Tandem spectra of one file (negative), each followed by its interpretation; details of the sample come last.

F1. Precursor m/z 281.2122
86.064 (0.01) 127.113 (0.17)(C8H15O-) 141.128 (0.08)(C9H17O-) 235.207 (0.09)(C16H27O-) 281.212 (1.00)(C17H29O3- (precursor))
Assignment: Ion formula C17H29O3-; adduct and structure open. CE 27.5.

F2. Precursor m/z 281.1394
69.034 (0.10)(C4H5O-) 71.051 (0.06)(C4H7O-) 81.034 (0.17)(C5H5O-) 83.050 (0.96)(C5H7O-) 95.050 (0.08)(C6H7O-)
97.030 (0.09)(C5H5O2-) 97.066 (0.15)(C6H9O-) 121.066 (0.08)(C8H9O-) 123.081 (0.15)(C8H11O-) 149.097 (0.11)(C10H13O-)
151.113 (0.35)(C10H15O-) 163.113 (0.07)(C11H15O-) 187.111 (0.09) 205.123 (0.58)(C13H17O2-) 228.185 (0.08)
249.113 (0.44)(C14H17O4-) 281.141 (1.00)(C15H21O5- (precursor))
Assignment: C15H21O5-; most likely C15H22O5 as [M-H]-. No structure assigned. CE 27.5.
Ranked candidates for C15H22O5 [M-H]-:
- methyl (E)-10-(2,5-dioxooxolan-3-yl)dec-8-enoate, COC(=O)CCCCCCC=CCC1CC(=O)OC1=O (19%)
- COC(=O)CCCCc1oc(CCC(=O)O)c(C)c1C (in silico) (7%)
- COC(=O)CCCCCCC12C(=O)CCC1C2C(=O)O (4%)
- other (70%)

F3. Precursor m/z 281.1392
96.960 (0.03) 191.144 (0.36)(C13H19O-) 193.160 (0.23)(C13H21O-) 211.171 (0.03) 219.140 (0.05)(C14H19O2-)
237.150 (1.00)(C14H21O3-) 281.140 (0.65)(C15H21O5- (precursor))
Assignment: C15H21O5-; most likely C15H22O5 as [M-H]-. No structure assigned. CE 27.5.

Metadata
Organism listed for the study: Selaginella moellendorffii
Instrument: Q Exactive
Project: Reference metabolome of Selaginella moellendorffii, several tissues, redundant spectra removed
